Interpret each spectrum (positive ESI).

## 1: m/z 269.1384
195.101 100 C11H15O3+ (loss of C3H6O2)
237.112 44 C13H17O4+ (loss of CH4O)
167.107 25 C10H15O2+
209.117 13 C12H17O3+ (loss of C2H4O2)
269.138 13 C14H21O5+ precursor
149.096 11 C10H13O+
177.091 9 C11H13O2+ (loss of C3H8O3)
107.085 8 C8H11+
139.112 7 C9H15O+
135.080 5 C9H11O+
Annotation: Ion formula C14H21O5+; adduct and structure open. RT = 8.5 min

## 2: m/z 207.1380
207.138 100 C13H19O2+ precursor
161.132 38 C12H17+ (loss of CH2O2)
163.112 37 C11H15O+ (loss of C2H4O)
119.085 34 C9H11+ (loss of C4H8O2)
147.117 32 C11H15+ (loss of C2H4O2)
123.080 32
133.101 31 C10H13+ (loss of C3H6O2)
179.143 28 C12H19O+ (loss of CO)
147.080 25 C10H11O+ (loss of C3H8O)
189.127 23 C13H17O+ (loss of H2O)
Annotation: Ion formula C13H19O2+; adduct and structure open. RT = 8.5 min

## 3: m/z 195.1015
107.085 100 C8H11+ (loss of C3H4O3)
195.102 80 C11H15O3+ precursor
137.096 74 C9H13O+ (loss of C2H2O2)
121.101 74
135.080 68 C9H11O+ (loss of C2H4O2)
135.117 44
139.112 41 C9H15O+ (loss of C2O2)
167.107 38 C10H15O2+ (loss of CO)
93.070 38 C7H9+
111.080 38 C7H11O+ (loss of C4H4O2)
Annotation: Ion formula C11H15O3+; adduct and structure open. Possibly an in-source product of scan 1. RT = 8.5 min

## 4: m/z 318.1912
269.138 100 C14H21O5+ (loss of CH7NO)
237.112 68 C13H17O4+ (loss of C2H11NO2)
195.102 63
269.175 26
237.185 21
97.065 20 C6H9O+
187.148 18 C14H19+
202.078 18
251.164 16
99.044 15 C5H7O2+
Annotation: Ion C15H28NO6+, likely [M+NH4]+ of C15H24O6; structure open. RT = 8.5 min

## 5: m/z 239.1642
239.164 100 C14H23O3+ precursor
123.080 17
109.101 17 C8H13+
57.034 16 C3H5O+
197.154 15 C12H21O2+ (loss of C2H2O)
202.078 14
81.070 14 C6H9+
179.143 13 C12H19O+ (loss of C2H4O2)
207.138 13 C13H19O2+ (loss of CH4O)
211.169 13 C13H23O2+ (loss of CO)
Annotation: Ion formula C14H23O3+; adduct and structure open. RT = 8.5 min

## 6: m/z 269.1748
195.102 100 C11H15O3+ (loss of C4H10O)
181.159 62 C12H21O+ (loss of C3H4O3)
237.112 51
111.044 47 C6H7O2+
255.159 43 C14H23O4+ (loss of CH2)
153.091 36 C9H13O2+
107.085 35 C8H11+
121.101 33
237.149 33 C14H21O3+ (loss of CH4O)
202.078 32
Annotation: Ion formula C15H25O4+; adduct and structure open. RT = 8.5 min

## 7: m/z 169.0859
109.065 100 C7H9O+ (loss of C2H4O2)
81.070 50 C6H9+ (loss of C3H4O3)
123.080 42
123.117 27
169.086 25 C9H13O3+ precursor
111.044 18 C6H7O2+ (loss of C3H6O)
43.018 12 C2H3O+
127.075 10 C7H11O2+ (loss of C2H2O)
67.054 9 C5H7+
95.085 8 C7H11+ (loss of C2H2O3)
Annotation: Ion formula C9H13O3+; adduct and structure open. RT = 8.5 min

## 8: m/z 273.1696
227.128 100 C12H19O4+ (loss of C2H6O)
181.122 80 C11H17O2+ (loss of C3H8O3)
191.107 75 C12H15O2+ (loss of C2H10O3)
111.044 56 C6H7O2+
163.112 51 C11H15O+
209.117 48 C12H17O3+ (loss of C2H8O2)
153.127 42 C10H17O+
202.078 19
109.101 17 C8H13+
135.117 15 C10H15+
Annotation: Ion C14H25O5+, likely [M+H]+ of C14H24O5; structure open. RT = 8.5 min

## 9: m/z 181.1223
181.122 100 C11H17O2+ precursor
111.080 84 C7H11O+ (loss of C4H6O)
83.049 58 C5H7O+ (loss of C6H10O)
121.101 49
93.070 46 C7H9+ (loss of C4H8O2)
163.112 44 C11H15O+ (loss of H2O)
135.117 37 C10H15+ (loss of CH2O2)
123.080 36
55.018 35 C3H3O+
107.085 26 C8H11+ (loss of C3H6O2)
Annotation: Ion formula C11H17O2+; adduct and structure open. RT = 8.5 min

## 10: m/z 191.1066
191.107 100 C12H15O2+ precursor
163.112 89 C11H15O+ (loss of CO)
145.101 39 C11H13+ (loss of CH2O2)
173.096 34 C12H13O+ (loss of H2O)
131.085 22 C10H11+ (loss of C2H4O2)
121.101 22
107.085 21 C8H11+ (loss of C4H4O2)
149.096 19 C10H13O+ (loss of C2H2O)
135.117 19 C10H15+ (loss of C2O2)
93.070 17 C7H9+ (loss of C5H6O2)
Annotation: Ion formula C12H15O2+; adduct and structure open. RT = 8.5 min

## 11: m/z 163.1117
163.112 100 C11H15O+ precursor
107.085 33 C8H11+ (loss of C3H4O)
105.033 32 C7H5O+ (loss of C4H10)
121.101 31
145.101 27 C11H13+ (loss of H2O)
135.080 23 C9H11O+ (loss of C2H4)
139.982 18
93.070 17 C7H9+ (loss of C4H6O)
135.117 15 C10H15+ (loss of CO)
117.070 12 C9H9+ (loss of C2H6O)
Annotation: Ion formula C11H15O+; adduct and structure open. RT = 8.6 min

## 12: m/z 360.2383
233.154 100 C15H21O2+
279.159 32 C16H23O4+ (loss of C2H11NO2)
247.169 30 C16H23O2+
215.143 30 C15H19O+
173.132 27 C13H17+
311.185 16 C17H27O5+ (loss of CH7NO)
261.149 16 C16H21O3+ (loss of C2H13NO3)
111.044 15 C6H7O2+
93.070 15 C7H9+
85.065 13 C5H9O+
Annotation: Ion C18H34NO6+, likely [M+NH4]+ of C18H30O6; structure open. RT = 8.6 min

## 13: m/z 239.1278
165.091 100 C10H13O2+ (loss of C3H6O2)
207.138 57
123.080 41
179.143 38
161.132 35 C12H17+ (loss of CH2O4)
239.128 26 C13H19O4+ precursor
189.127 24
121.101 19
109.101 18 C8H13+
95.086 17 C7H11+
Annotation: Ion C13H19O4+, likely [M+H]+ of C13H18O4; structure open. RT = 8.6 min

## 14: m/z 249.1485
217.122 100 C14H17O2+ (loss of CH4O)
189.127 82 C13H17O+ (loss of C2H4O2)
249.149 69 C15H21O3+ precursor
171.117 49 C13H15+ (loss of C2H6O3)
161.096 29 C11H13O+ (loss of C4H8O2)
175.112 27 C12H15O+ (loss of C3H6O2)
189.091 27 C12H13O2+ (loss of C3H8O)
119.085 25 C9H11+
161.132 24 C12H17+ (loss of C3H4O3)
202.078 24
Annotation: Ion formula C15H21O3+; adduct and structure open. RT = 8.6 min

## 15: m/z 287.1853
177.127 100 C12H17O+
209.154 49 C13H21O2+ (loss of C2H6O3)
159.117 39 C12H15+
81.070 29 C6H9+
125.060 23 C7H9O2+
135.117 22 C10H15+
202.078 20
95.085 18 C7H11+
205.122 13 C13H17O2+ (loss of C2H10O3)
149.132 12 C11H17+
Annotation: Ion C15H27O5+, likely [M+H]+ of C15H26O5; structure open. RT = 8.6 min

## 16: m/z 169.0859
109.065 100 C7H9O+ (loss of C2H4O2)
81.070 45 C6H9+ (loss of C3H4O3)
123.080 44
169.086 29 C9H13O3+ precursor
123.117 18
111.044 17 C6H7O2+ (loss of C3H6O)
43.018 12 C2H3O+
127.075 12 C7H11O2+ (loss of C2H2O)
95.085 10 C7H11+ (loss of C2H2O3)
109.101 8
Annotation: Ion C9H13O3+, likely [M+H]+ of C9H12O3; structure open. RT = 8.6 min

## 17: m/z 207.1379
207.138 100 C13H19O2+ precursor
161.132 84 C12H17+ (loss of CH2O2)
119.085 33 C9H11+ (loss of C4H8O2)
123.080 26
189.127 22 C13H17O+ (loss of H2O)
133.101 20 C10H13+ (loss of C3H6O2)
105.070 15 C8H9+
81.070 14 C6H9+
147.117 13 C11H15+ (loss of C2H4O2)
95.085 13 C7H11+
Annotation: Ion formula C13H19O2+; adduct and structure open. RT = 8.6 min

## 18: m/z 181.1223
181.122 100 C11H17O2+ precursor
123.080 18
121.101 11
93.070 5 C7H9+ (loss of C4H8O2)
107.085 5 C8H11+ (loss of C3H6O2)
139.075 4 C8H11O2+ (loss of C3H6)
135.080 3 C9H11O+ (loss of C2H6O)
163.112 3 C11H15O+ (loss of H2O)
135.117 3 C10H15+ (loss of CH2O2)
95.085 2 C7H11+ (loss of C4H6O2)
Annotation: Ion formula C11H17O2+; adduct and structure open. RT = 8.6 min

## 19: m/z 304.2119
209.154 100 C13H21O2+ (loss of C2H9NO3)
177.127 86 C12H17O+
159.117 35 C12H15+
255.159 25 C14H23O4+ (loss of CH7NO)
223.133 23 C13H19O3+ (loss of C2H11NO2)
81.070 16 C6H9+
205.122 15 C13H17O2+ (loss of C2H13NO3)
135.117 15 C10H15+
95.085 14 C7H11+
125.060 13 C7H9O2+
Annotation: Ion formula C15H30NO5+; adduct and structure open. RT = 8.6 min

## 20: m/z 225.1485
207.138 100 C13H19O2+ (loss of H2O)
161.132 35 C12H17+ (loss of CH2O2 + H2O)
123.080 16
179.143 12 C12H19O+ (loss of CH2O2)
225.148 12 C13H21O3+ precursor
119.085 12 C9H11+
95.085 10 C7H11+
189.127 10 C13H17O+ (loss of 2 H2O)
81.070 9 C6H9+
133.101 9 C10H13+ (loss of C3H8O3)
Annotation: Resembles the [M+H]+ spectrum of 9a-hydroxy-3,4a,5-trimethyl-5,6,7,8,8a,9-hexahydro-4H-benzo[f][1]benzofuran-2-one (CC1=C2CC3(C)C(C)CCCC3CC2(O)OC1=O, m/z 251.1642); the precursor differs by -C2H2. That gives C13H20O3 ([M+H]+). Treat the relationship as a lead only. RT = 8.6 min

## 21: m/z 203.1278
125.096 100 C8H13O+ (loss of C2H6O3)
97.101 77 C7H13+
203.128 48 C10H19O4+ precursor
107.085 29 C8H11+ (loss of C2H8O4)
83.086 25 C6H11+
135.080 20 C9H11O+ (loss of CH8O3)
55.054 17 C4H7+
153.091 15 C9H13O2+ (loss of CH6O2)
157.122 9 C9H17O2+ (loss of CH2O2)
175.112 8
Annotation: Ion formula C10H19O4+; adduct and structure open. May be an in-source fragment. RT = 8.6 min

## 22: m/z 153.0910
125.096 100 C8H13O+ (loss of CO)
107.085 97 C8H11+ (loss of CH2O2)
111.080 78 C7H11O+ (loss of C2H2O)
153.091 78 C9H13O2+ precursor
93.070 45 C7H9+ (loss of C2H4O2)
79.054 42 C6H7+ (loss of C3H6O2)
135.080 39 C9H11O+ (loss of H2O)
81.070 16 C6H9+ (loss of C3H4O2)
43.018 14 C2H3O+
55.054 13 C4H7+ (loss of C5H6O2)
Annotation: Ion formula C9H13O2+; adduct and structure open. May be an in-source fragment. RT = 8.7 min

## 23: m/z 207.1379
207.138 100 C13H19O2+ precursor
161.132 80 C12H17+ (loss of CH2O2)
179.143 45 C12H19O+ (loss of CO)
119.085 37 C9H11+ (loss of C4H8O2)
189.127 37 C13H17O+ (loss of H2O)
123.080 35
133.101 31 C10H13+ (loss of C3H6O2)
147.117 31 C11H15+ (loss of C2H4O2)
81.070 29 C6H9+
171.117 28 C13H15+ (loss of 2 H2O)
Annotation: Ion formula C13H19O2+; adduct and structure open. RT = 8.7 min

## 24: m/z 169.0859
109.065 100 C7H9O+ (loss of C2H4O2)
123.080 43
81.070 40 C6H9+ (loss of C3H4O3)
169.086 27 C9H13O3+ precursor
111.044 19 C6H7O2+ (loss of C3H6O)
141.127 14
123.117 11
43.018 11 C2H3O+
127.075 11 C7H11O2+ (loss of C2H2O)
95.085 10 C7H11+ (loss of C2H2O3)
Annotation: Ion formula C9H13O3+; adduct and structure open. RT = 8.7 min

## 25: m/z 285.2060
95.086 100 C7H11+
123.080 89
202.078 75
109.101 66 C8H13+
189.164 61 C14H21+ (loss of C2H8O4)
121.101 58
81.070 56 C6H9+
133.101 52 C10H13+
97.065 51 C6H9O+
225.127 50
Annotation: Ion formula C16H29O4+; adduct and structure open. RT = 8.7 min

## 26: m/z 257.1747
207.138 100 C13H19O2+ (loss of CH6O2)
161.132 41 C12H17+ (loss of C2H8O4)
179.143 40 C12H19O+ (loss of C2H6O3)
243.159 25 C13H23O4+ (loss of CH2)
189.127 20 C13H17O+ (loss of CH8O3)
239.164 12 C14H23O3+ (loss of H2O)
171.117 11 C13H15+ (loss of CH10O4)
123.080 11
95.085 10 C7H11+
119.085 10 C9H11+
Annotation: Ion formula C14H25O4+; adduct and structure open. RT = 8.7 min

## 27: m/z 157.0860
97.101 100
83.086 56 C6H11+ (loss of C2H2O3)
97.065 55 C6H9O+ (loss of C2H4O2)
125.096 53
55.054 49 C4H7+
142.078 32
69.070 31 C5H9+ (loss of C3H4O3)
43.018 26 C2H3O+
99.044 22 C5H7O2+ (loss of C3H6O)
111.080 19 C7H11O+ (loss of CH2O2)
Annotation: Ion formula C8H13O3+; adduct and structure open. May be an in-source fragment. RT = 8.7 min

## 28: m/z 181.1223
123.080 100
181.122 68 C11H17O2+ precursor
121.101 52
107.085 21 C8H11+ (loss of C3H6O2)
139.075 19 C8H11O2+ (loss of C3H6)
93.070 17 C7H9+ (loss of C4H8O2)
135.117 15 C10H15+ (loss of CH2O2)
163.112 14 C11H15O+ (loss of H2O)
135.080 14 C9H11O+ (loss of C2H6O)
121.065 12 C8H9O+ (loss of C3H8O)
Annotation: Ion formula C11H17O2+; adduct and structure open. RT = 8.7 min

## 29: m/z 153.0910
111.080 100 C7H11O+ (loss of C2H2O)
153.091 78 C9H13O2+ precursor
93.070 55 C7H9+ (loss of C2H4O2)
107.085 35 C8H11+ (loss of CH2O2)
125.096 29 C8H13O+ (loss of CO)
43.018 28 C2H3O+
135.080 18 C9H11O+ (loss of H2O)
95.049 17 C6H7O+ (loss of C3H6O)
95.085 14 C7H11+ (loss of C2H2O2)
135.117 13
Annotation: Ion formula C9H13O2+; adduct and structure open. RT = 8.8 min

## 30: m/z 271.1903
239.164 100 C14H23O3+ (loss of CH4O)
221.154 55 C14H21O2+ (loss of CH6O2)
211.169 27 C13H23O2+ (loss of C2H4O2)
95.049 14 C6H7O+
202.078 12
121.101 9
57.034 8 C3H5O+
95.085 7 C7H11+
175.148 7 C13H19+ (loss of C2H8O4)
97.065 7 C6H9O+
Annotation: Ion C15H27O4+, likely [M+H]+ of C15H26O4; structure open. RT = 8.8 min

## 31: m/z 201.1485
81.070 100 C6H9+
201.148 95 C11H21O3+ precursor
137.132 84 C10H17+ (loss of CH2O2 + H2O)
95.085 62 C7H11+
83.086 40 C6H11+
159.117 40
147.117 39 C11H15+ (loss of 3 H2O)
145.101 31
173.096 29
107.086 25 C8H11+ (loss of C3H10O3)
Annotation: Ion formula C11H21O3+; adduct and structure open. RT = 8.8 min

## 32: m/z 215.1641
201.149 100 C11H21O3+ (loss of CH2)
102.001 87
137.132 66 C10H17+ (loss of C2H6O3)
81.070 58 C6H9+
95.085 56 C7H11+
147.117 33 C11H15+ (loss of CH8O3)
103.004 30
83.086 26 C6H11+
57.070 23 C4H9+
107.085 21 C8H11+
Annotation: Ion C12H23O3+, likely [M+H]+ of C12H22O3; structure open. RT = 8.8 min

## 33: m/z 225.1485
147.117 100 C11H15+ (loss of C2H6O3)
225.149 77 C13H21O3+ precursor
207.138 46 C13H19O2+ (loss of H2O)
95.086 42 C7H11+
179.143 40 C12H19O+ (loss of CH2O2)
161.133 39 C12H17+ (loss of CH2O2 + H2O)
183.138 37 C11H19O2+ (loss of C2H2O)
193.122 34 C12H17O2+ (loss of CH4O)
149.132 34 C11H17+ (loss of C2H4O3)
119.085 33 C9H11+
Annotation: Ion formula C13H21O3+; adduct and structure open. RT = 8.8 min

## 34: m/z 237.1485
113.023 100 C5H5O3+
237.148 97 C14H21O3+ precursor
179.107 62 C11H15O2+ (loss of C3H6O)
121.101 57
177.127 57 C12H17O+ (loss of C2H4O2)
137.096 56 C9H13O+
202.078 54
219.174 52
109.101 52 C8H13+
69.070 47 C5H9+
Annotation: Ion formula C14H21O3+; adduct and structure open. RT = 8.8 min

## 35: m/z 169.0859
109.065 100 C7H9O+ (loss of C2H4O2)
123.080 46
81.070 37 C6H9+ (loss of C3H4O3)
169.086 25 C9H13O3+ precursor
141.127 16
111.044 15 C6H7O2+ (loss of C3H6O)
43.018 12 C2H3O+
127.075 12 C7H11O2+ (loss of C2H2O)
123.117 10
95.086 9 C7H11+ (loss of C2H2O3)
Annotation: Ion C9H13O3+, likely [M+H]+ of C9H12O3; structure open. RT = 8.8 min.
Chance of each structure for C9H12O3 [M+H]+: 3-methyl-2-(3-oxobutyl)-2H-furan-5-one, CC(=O)CCC1OC(=O)C=C1C, p=0.27 | 3,5-dimethyl-5-(2-oxopropyl)furan-2-one, CC(=O)CC1(C)C=C(C)C(=O)O1, p=0.14 | CC(=O)CCC1=C(C)COC1=O (in silico), p=0.05 | none of these, p=0.54

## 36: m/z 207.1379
207.138 100 C13H19O2+ precursor
161.132 84 C12H17+ (loss of CH2O2)
119.085 50 C9H11+ (loss of C4H8O2)
133.101 40 C10H13+ (loss of C3H6O2)
147.117 39 C11H15+ (loss of C2H4O2)
179.143 37 C12H19O+ (loss of CO)
189.127 30 C13H17O+ (loss of H2O)
147.080 28 C10H11O+ (loss of C3H8O)
149.096 22 C10H13O+ (loss of C3H6O)
105.070 21 C8H9+
Annotation: Ion formula C13H19O2+; adduct and structure open. RT = 8.8 min

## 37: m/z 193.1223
147.117 100 C11H15+ (loss of CH2O2)
193.122 63 C12H17O2+ precursor
151.112 30 C10H15O+ (loss of C2H2O)
175.112 28 C12H15O+ (loss of H2O)
133.101 25 C10H13+ (loss of C2H4O2)
105.070 24 C8H9+ (loss of C4H8O2)
119.085 22 C9H11+ (loss of C3H6O2)
135.080 18 C9H11O+ (loss of C3H6O)
109.101 16 C8H13+ (loss of C4H4O2)
123.117 14 C9H15+ (loss of C3H2O2)
Annotation: Ion formula C12H17O2+; adduct and structure open. May be an in-source fragment of scan 33. RT = 8.8 min

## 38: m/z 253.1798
221.154 100 C14H21O2+ (loss of CH4O)
253.180 67 C15H25O3+ precursor
109.065 57 C7H9O+
95.086 45 C7H11+
202.078 36
123.080 36
109.101 35 C8H13+
189.164 34 C14H21+ (loss of CH2O2 + H2O)
235.169 31 C15H23O2+ (loss of H2O)
107.085 28 C8H11+
Annotation: Ion formula C15H25O3+; adduct and structure open. RT = 8.8 min

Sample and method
Source given for the study: environmental samples
Study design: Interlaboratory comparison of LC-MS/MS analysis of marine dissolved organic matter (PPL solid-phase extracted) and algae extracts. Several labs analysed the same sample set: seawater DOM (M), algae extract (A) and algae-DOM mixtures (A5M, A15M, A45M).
Run details: extract: PPL solid-phase extraction; material: algae extract 5% in marine DOM; method: laboratory 19
Title: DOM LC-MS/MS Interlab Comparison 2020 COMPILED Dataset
